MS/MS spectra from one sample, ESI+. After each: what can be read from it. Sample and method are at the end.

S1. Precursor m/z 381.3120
strong (>30%): 381.311 [C22H41N2O3+ precursor] 363.300 [C22H39N2O2+] 72.081 [C4H10N+] 69.071 [C5H9+]
medium (5-30%): 364.304 346.273 292.227 [C18H30NO2+] 163.075 [C10H11O2+] 151.075 [C9H11O2+] 135.080 [C9H11O+] 105.070 [C8H9+] 95.086 [C7H11+] 93.070 [C7H9+] 83.086 [C6H11+] 81.070 [C6H9+] 70.066 [C4H8N+] 67.055 [C5H7+] 55.055 [C4H7+]
ID: Ion formula probably C22H41N2O3+. (p = 0.56). Retention 2.7 min.

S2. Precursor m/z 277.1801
strong (>30%): 137.060 [C8H9O2+] 81.070 [C6H9+]
medium (5-30%): 277.180 [C17H25O3+ precursor] 231.174 [C16H23O+] 138.063 135.117 [C10H15+] 123.044 [C7H7O2+] 111.044 [C6H7O2+] 109.065 [C7H9O+] 107.086 [C8H11+] 95.086 [C7H11+] 93.070 [C7H9+] 79.055 [C6H7+] 70.066 69.070 [C5H9+] 67.055 [C5H7+] 55.055 [C4H7+] 55.019 [C3H3O+]
ID: Formula only (level 4): ion C17H25O3+; adduct uncertain. Retention 2.7 min.

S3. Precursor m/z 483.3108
strong (>30%): 465.300 [C30H41O4+] 437.304 185.132 [C14H17+] 175.148 [C13H19+] 173.132 [C13H17+] 171.116 [C13H15+] 161.133 [C12H17+] 159.117 [C12H15+] 157.101 [C12H13+] 145.101 [C11H13+] 133.101 [C10H13+] 121.101 [C9H13+] 119.086 [C9H11+] 107.086 [C8H11+] 105.070 [C8H9+] 95.086 [C7H11+] 93.070 [C7H9+] 81.070 [C6H9+]
ID: The ion is C30H43O5+. (p = 0.98). Retention 2.8 min.

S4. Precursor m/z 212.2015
strong (>30%): 212.201 [C13H26NO+ precursor] 177.164 [C13H21+] 149.132 [C11H17+] 121.101 107.086 [C8H11+] 97.102 [C7H13+] 97.065 [C6H9O+] 95.086 [C7H11+] 93.070 [C7H9+] 83.086 [C6H11+] 81.070 [C6H9+] 79.055 [C6H7+] 70.066 [C4H8N+] 69.070 [C5H9+] 67.055 [C5H7+] 57.071 [C4H9+] 55.055 [C4H7+]
medium (5-30%): 109.101 [C8H13+]
ID: The ion is C13H26NO+. (p = 1.00). Retention 2.7 min.

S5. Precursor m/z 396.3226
strong (>30%): 396.322 [C22H42N3O3+ precursor] 70.066 [C4H8N+]
medium (5-30%): 350.316 [C21H40N3O+] 333.289 212.237 [C14H30N+] 185.092 [C8H13N2O3+] 116.071 [C5H10NO2+] 72.081 [C4H10N+] 69.070 [C5H9+]
weak (<5%): 379.295 351.319 321.290 281.259 [C17H33N2O+] 238.253 139.087 95.086 [C7H11+] 81.070 [C6H9+] 56.050 [C3H6N+]
ID: Ion formula probably C22H42N3O3+. (p = 0.86). Retention 2.8 min.

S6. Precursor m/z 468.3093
strong (>30%): 184.073 [C5H15NO4P+] 104.107 [C5H14NO+] 86.097 [C5H12N+]
medium (5-30%): 468.308 [C22H47NO7P+ precursor] 125.000 [C2H6O4P+] 60.081 [C3H10N+]
weak (<5%): 450.298 185.077 119.086 109.101 107.086 105.111 98.984 95.086 87.100 81.070 71.074 57.071
ID: [M+H]+ of LPC 14:0, C22H46NO7P (rule-based lipid annotation). Retention 2.8 min.

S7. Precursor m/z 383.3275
strong (>30%): 365.316 [C22H41N2O2+] 182.049 72.081 [C4H10N+]
medium (5-30%): 366.319 348.289 [C22H38NO2+] 250.112 119.086 [C9H11+] 105.070 [C8H9+] 95.086 [C7H11+] 93.070 [C7H9+] 91.055 [C7H7+] 84.081 [C5H10N+] 81.070 [C6H9+] 79.055 [C6H7+] 70.066 [C4H8N+] 69.070 [C5H9+] 67.055 [C5H7+] 55.055 [C4H7+]
ID: Likely formula C22H42N2O3 ([M+H]+, ion C22H43N2O3+). (p = 0.94). Retention 2.6 min.

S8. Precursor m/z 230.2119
strong (>30%): 212.201 [C13H26NO+] 195.174 [C13H23O+] 177.164 [C13H21+] 121.101 [C9H13+] 97.102 [C7H13+] 95.086 [C7H11+] 83.086 [C6H11+] 81.070 [C6H9+] 69.070 [C5H9+] 57.071 [C4H9+] 55.055 [C4H7+]
medium (5-30%): 230.211 [C13H28NO2+ precursor] 135.117 [C10H15+] 111.081 [C7H11O+] 107.086 [C8H11+] 97.065 [C6H9O+] 93.070 [C7H9+] 67.055 [C5H7+]
ID: Likely formula C13H27NO2 ([M+H]+, ion C13H28NO2+). (p = 0.82). Retention 2.6 min.
Possible structures for C13H27NO2 [M+H]+ (probability): NC(=O)CCCCCCCCCCCCO (in silico) (7%); 13-amino-tridecanoic acid, NCCCCCCCCCCCCC(=O)O (5%); 12-aminotridecanoic acid, CC(N)CCCCCCCCCCC(=O)O (5%); none of these (83%)

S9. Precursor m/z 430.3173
strong (>30%): 430.316 [C23H44NO6+ precursor] 85.029 [C4H5O2+]
medium (5-30%): 287.221 [C16H31O4+] 109.101 [C8H13+] 107.086 [C8H11+] 95.086 [C7H11+] 93.070 [C7H9+] 86.097 [C5H12N+] 81.070 [C6H9+] 69.070 [C5H9+] 67.055 [C5H7+] 60.081 [C3H10N+] 55.055 [C4H7+]
weak (<5%): 144.102 [C7H14NO2+] 121.101 [C9H13+] 86.032 83.086 [C6H11+] 79.055 [C6H7+]
ID: acylcarnitine; CAR 16:1;O2; C23H43NO6; [M+H]+. Only the carbons, unsaturation and extra oxygens of the chain are known. Retention 2.7 min.

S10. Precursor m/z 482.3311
strong (>30%): 75.027 [C3H7S+]
medium (5-30%): 446.308 [C27H44NO2S+] 428.298 [C27H42NOS+] 145.101 [C11H13+] 119.086 [C9H11+] 107.086 [C8H11+] 105.070 [C8H9+] 104.107 [C5H14NO+] 95.086 [C7H11+] 93.070 [C7H9+] 92.053 [C3H10NS+] 91.055 [C7H7+] 86.097 [C5H12N+] 84.081 [C5H10N+] 81.070 [C6H9+] 79.055 [C6H7+] 70.066 [C4H8N+] 67.055 [C5H7+]
ID: Likely formula C27H47NO4S ([M+H]+, ion C27H48NO4S+). (p = 0.91). Retention 2.7 min.
Possible structures for C27H47NO4S [M+H]+ (probability): CSCCNC(=O)CCC(C)C1CCC2C3C(O)C(O)C4CC(O)CCC4(C)C3CCC12C (52%); CSCCNC(=O)CCC(C)C1CCC2C3C(O)CC4CC(O)CCC4(C)C3CC(O)C12C (14%); none of these (34%)

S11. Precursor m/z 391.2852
strong (>30%): 373.274 [C24H37O3+] 355.263 [C24H35O2+] 159.117 [C12H15+] 149.023 [C8H5O3+] 133.101 [C10H13+] 107.086 [C8H11+] 105.070 [C8H9+] 95.086 [C7H11+] 93.070 [C7H9+] 81.070 [C6H9+]
medium (5-30%): 356.267 337.252 [C24H33O+] 145.101 [C11H13+] 131.086 [C10H11+] 119.085 [C9H11+] 91.055 [C7H7+] 79.055 [C6H7+] 67.055 [C5H7+]
ID: The ion is best explained as C24H39O4+. Retention 2.7 min.

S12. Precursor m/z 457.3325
strong (>30%): 85.029 [C4H5O2+]
medium (5-30%): 457.334 [C29H45O4+ precursor] 159.117 [C12H15+] 147.117 [C11H15+] 135.117 [C10H15+] 133.101 [C10H13+] 121.101 [C9H13+] 119.086 [C9H11+] 109.101 [C8H13+] 107.086 [C8H11+] 105.070 [C8H9+] 95.086 [C7H11+] 93.070 [C7H9+] 81.070 [C6H9+] 79.055 [C6H7+] 69.070 [C5H9+] 67.055 [C5H7+] 60.081
ID: The ion is C29H45O4+. (p = 1.00). Retention 2.7 min.

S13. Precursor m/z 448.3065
strong (>30%): 448.306 [C26H42NO5+ precursor] 137.046 [C4H9O5+]
medium (5-30%): 222.148 [C13H20NO2+] 120.081 [C8H10N+] 109.101 [C8H13+] 107.086 [C8H11+] 105.070 [C8H9+] 95.086 [C7H11+] 93.070 [C7H9+] 86.097 [C5H12N+] 84.081 [C5H10N+] 81.070 [C6H9+] 79.055 [C6H7+] 72.081 [C4H10N+] 70.066 [C4H8N+] 69.070 [C5H9+] 67.055 [C5H7+] 55.055 [C4H7+]
ID: The ion is C26H42NO5+. This ion alone may not settle the call. (p = 0.96). Retention 2.6 min.

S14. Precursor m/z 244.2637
strong (>30%): 244.263 [C15H34NO+ precursor]
medium (5-30%): 85.102 [C6H13+] 71.086 [C5H11+] 62.061 [C2H8NO+] 57.071 [C4H9+]
weak (<5%): 95.086 86.097 [C5H12N+] 81.070 72.089 70.066 69.071 67.055 58.074 55.055
ID: The ion is C15H34NO+. (p = 1.00). Retention 2.7 min.

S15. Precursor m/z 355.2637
strong (>30%): 355.264 [C24H35O2+ precursor]
medium (5-30%): 337.252 [C24H33O+] 213.164 [C16H21+] 173.132 [C13H17+] 161.132 [C12H17+] 159.117 [C12H15+] 147.117 [C11H15+] 145.101 [C11H13+] 133.101 [C10H13+] 131.085 [C10H11+] 121.101 [C9H13+] 119.086 [C9H11+] 107.086 [C8H11+] 105.070 [C8H9+] 95.086 [C7H11+] 93.070 [C7H9+] 91.055 [C7H7+] 81.070 [C6H9+]
ID: The ion is C24H35O2+. May be an in-source fragment. (p = 1.00). Retention 2.6 min.

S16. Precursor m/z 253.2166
strong (>30%): 253.216 [C16H29O2+ precursor] 235.205 [C16H27O+] 217.195 [C16H25+] 121.101 [C9H13+] 109.101 [C8H13+] 97.102 [C7H13+] 95.086 [C7H11+] 93.070 [C7H9+] 83.086 [C6H11+] 81.070 [C6H9+] 69.070 [C5H9+] 67.055 [C5H7+] 55.055 [C4H7+]
medium (5-30%): 135.117 [C10H15+] 133.101 [C10H13+] 119.086 [C9H11+] 91.055 [C7H7+] 79.055 [C6H7+]
ID: The ion is C16H29O2+. (p = 1.00). Retention 2.6 min.

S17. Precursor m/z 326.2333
strong (>30%): 132.102 [C6H14NO2+] 86.097 [C5H12N+] 85.029
medium (5-30%): 326.233 [C18H32NO4+ precursor] 308.222 [C18H30NO3+] 177.127 [C12H17O+] 135.117 [C10H15+] 133.101 [C10H13+] 107.086 [C8H11+] 105.070 [C8H9+] 95.086 [C7H11+] 93.070 [C7H9+] 91.055 [C7H7+] 83.050 [C5H7O+] 81.070 [C6H9+] 79.055 [C6H7+] 69.070 [C5H9+] 67.055 [C5H7+]
ID: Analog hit: JA-L-Ile | CCC=CCC1C(=O)CCC1CC(=O)NC(C(=O)O)C(C)CC | [M+H]+ | delta +2.0157 | +H2. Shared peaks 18, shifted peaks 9. So [M+H]+ of C18H31NO4. The link is tentative. Retention 2.7 min.

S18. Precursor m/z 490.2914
strong (>30%): 431.216 [C19H37NaO7P+] 104.107 [C5H14NO+]
medium (5-30%): 490.290 [C22H46NNaO7P+ precursor] 432.220 285.242 [C17H33O3+] 184.073 146.982 [C2H5NaO4P+] 86.097 [C5H12N+]
weak (<5%): 125.000 105.111 95.086 [C7H11+] 85.102 [C6H13+] 81.070 [C6H9+] 71.086 [C5H11+] 71.074 69.070 60.081 [C3H10N+] 57.071 [C4H9+]
ID: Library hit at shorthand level: LPC 14:0 | C22H46NO7P | [M+Na]+. Retention 2.8 min.

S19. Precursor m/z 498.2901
strong (>30%): 462.266 [C26H40NO4S+] 337.252 [C24H33O+] 184.073 [C9H12O4+•] 159.117 [C12H15+] 133.101 [C10H13+] 126.022 [C2H8NO3S+] 121.101 [C9H13+] 119.086 [C9H11+] 107.086 [C8H11+] 105.070 [C8H9+] 104.107 [C5H14NO+] 95.086 [C7H11+] 93.070 [C7H9+] 86.097 [C5H12N+] 84.081 [C5H10N+] 81.070 [C6H9+] 70.066 [C4H8N+] 67.055 [C5H7+]
ID: Ion C26H44NO6S+; neutral C26H43NO6S, RDBE 6; structure open. Retention 2.7 min.

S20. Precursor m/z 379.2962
strong (>30%): 379.294 [C22H39N2O3+ precursor] 361.284 [C22H37N2O2+] 72.081 [C4H10N+]
medium (5-30%): 362.288 344.258 [C22H34NO2+] 175.111 [C12H15O+] 175.075 [C11H11O2+] 163.075 [C10H11O2+] 147.080 [C10H11O+] 129.070 [C10H9+] 109.101 [C8H13+] 95.086 [C7H11+] 91.054 [C7H7+] 81.070 [C6H9+] 79.055 [C6H7+] 69.070 [C5H9+] 67.055 [C5H7+] 55.055 [C4H7+]
ID: Likely formula C22H38N2O3 ([M+H]+, ion C22H39N2O3+). (p = 0.73). Retention 2.6 min.

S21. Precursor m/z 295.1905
strong (>30%): 277.180 [C17H25O3+] 137.060 [C8H9O2+] 123.044 [C7H7O2+] 81.070 [C6H9+]
medium (5-30%): 278.183 277.215 249.185 [C16H25O2+] 135.117 [C10H15+] 111.044 [C6H7O2+] 109.101 [C8H13+] 109.065 [C7H9O+] 107.086 [C8H11+] 95.086 [C7H11+] 93.070 [C7H9+] 79.055 [C6H7+] 69.070 [C5H9+] 67.055 [C5H7+] 55.055 [C4H7+]
ID: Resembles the [M+H-2H2O]+ spectrum of FA 18:2;O3 (m/z 293.2111); the precursor differs by +O -CH2. (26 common, 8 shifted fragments) That gives C17H27O4+. The scaffold is a hypothesis. Retention 2.7 min.

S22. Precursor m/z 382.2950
strong (>30%): 382.294 [C22H40NO4+ precursor] 85.029 [C4H5O2+] 84.081 [C5H10N+] 72.081 [C4H10N+] 69.070 [C5H9+]
medium (5-30%): 296.294 [C19H38NO+] 129.102 123.117 [C9H15+] 112.112 [C7H14N+] 109.101 [C8H13+] 105.070 [C8H9+] 95.086 [C7H11+] 93.070 [C7H9+] 81.070 [C6H9+] 70.066 [C4H8N+] 67.055 [C5H7+] 60.081 [C3H10N+] 55.055 [C4H7+]
ID: The ion is C22H40NO4+. (p = 0.91). Retention 2.8 min.

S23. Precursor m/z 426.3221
strong (>30%): 373.273 [C24H37O3+] 355.263 [C24H35O2+] 95.086 [C7H11+]
medium (5-30%): 356.266 213.164 [C16H21+] 173.132 [C13H17+] 159.117 [C12H15+] 147.117 [C11H15+] 145.101 [C11H13+] 133.101 [C10H13+] 121.101 [C9H13+] 119.086 [C9H11+] 109.101 [C8H13+] 107.086 [C8H11+] 105.070 [C8H9+] 93.070 [C7H9+] 84.081 81.070 [C6H9+]
ID: The ion is C24H44NO5+. Class: Steroids and steroid derivatives. (p = 1.00). Retention 2.7 min.

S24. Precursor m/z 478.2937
strong (>30%): 184.073 [C5H15NO4P+] 104.107 [C5H14NO+] 86.097 [C5H12N+]
medium (5-30%): 478.290 [C23H45NO7P+ precursor] 435.250 [C21H40O7P+] 306.278 155.010 [C3H8O5P+] 125.000 [C2H6O4P+] 98.985 [H4O4P+] 95.086 [C7H11+] 84.081 [C5H10N+] 81.070 [C6H9+] 79.055 [C6H7+] 70.066 [C4H8N+] 69.070 [C5H9+] 67.055 [C5H7+] 60.081 [C3H10N+] 55.055 [C4H7+]
ID: The ion is C23H45NO7P+. Class: Glycerophospholipids. (p = 1.00). Retention 2.8 min.

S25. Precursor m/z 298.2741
strong (>30%): 280.263 279.231 109.101 [C8H13+] 95.086 [C7H11+] 93.070 [C7H9+] 81.070 [C6H9+] 69.070 [C5H9+] 67.055 [C5H7+] 55.055 [C4H7+]
medium (5-30%): 281.266 261.221 145.101 [C11H13+] 123.117 [C9H15+] 121.101 [C9H13+] 107.086 [C8H11+] 83.086 [C6H11+] 79.055 [C6H7+] 56.050 [C3H6N+]
ID: The ion is C18H36NO2+. (p = 0.97). Retention 2.8 min.

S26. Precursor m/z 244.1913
strong (>30%): 226.180 [C13H24NO2+]
medium (5-30%): 227.183 208.169 [C13H22NO+] 180.174 [C12H22N+] 163.148 [C12H19+] 121.101 [C9H13+] 107.086 [C8H11+] 97.102 [C7H13+] 95.086 [C7H11+] 93.070 [C7H9+] 83.086 [C6H11+] 81.070 [C6H9+] 79.055 [C6H7+] 69.070 [C5H9+] 67.055 [C5H7+] 57.071 [C4H9+] 55.055 [C4H7+]
weak (<5%): 198.185 [C12H24NO+]
ID: Likely formula C13H25NO3 ([M+H]+, ion C13H26NO3+). (p = 0.97). Retention 2.6 min.
Possible structures for C13H25NO3 [M+H]+ (probability): 13-amino-13-oxotridecanoic acid, NC(=O)CCCCCCCCCCCC(=O)O (in silico) (21%); none of these (79%)

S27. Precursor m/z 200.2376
strong (>30%): 200.237 [C13H30N+ precursor] 85.102 [C6H13+] 71.086 [C5H11+] 57.071 [C4H9+]
medium (5-30%): 145.101 111.044 93.070 81.070 58.074 55.055 [C4H7+]
weak (<5%): 181.123 131.086 128.951 121.101 95.086 79.055 72.089 69.070 [C5H9+]
ID: The ion is C13H30N+. (p = 0.99). Retention 2.8 min.

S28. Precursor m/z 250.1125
strong (>30%): 250.112 [C11H16N5S+ precursor] 182.049 [C6H8N5S+] 69.070 [C5H9+]
medium (5-30%): 194.049 [C7H8N5S+] 135.117 134.046 [C5H4N5+] 121.101 119.086 109.102 [C8H13+] 107.086 [C8H11+] 105.070 [C8H9+] 95.086 [C7H11+] 93.070 [C7H9+] 91.055 [C7H7+] 81.070 [C6H9+] 79.055 [C6H7+] 67.055 [C5H7+] 55.055 [C4H7+]
ID: The ion is C11H16N5S+. (p = 0.99). Retention 2.6 min.

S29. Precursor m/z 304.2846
strong (>30%): 304.284 [C17H38NO3+ precursor]
medium (5-30%): 256.263 [C16H34NO+] 122.081 [C4H12NO3+] 118.086 [C5H12NO2+] 88.076 [C4H10NO+] 74.061 [C3H8NO+] 71.086 [C5H11+] 58.066 [C3H8N+] 57.071 [C4H9+] 56.050 [C3H6N+]
weak (<5%): 286.274 [C17H36NO2+] 257.266 93.070 [C7H9+] 86.060 [C4H8NO+] 85.102 [C6H13+] 69.070 [C5H9+] 67.055 [C5H7+] 60.045 [C2H6NO+]
ID: The ion is C17H38NO3+. (p = 0.98). Retention 2.8 min.

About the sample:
Organism: Mus musculus
Mass spectrometer: Q Exactive Plus
This injection: health: acute Chagas disease (T. cruzi infected); material: large intestine tissue; time: 10 days of treatment; treatment: benznidazole; intestine segment position: B
Dataset: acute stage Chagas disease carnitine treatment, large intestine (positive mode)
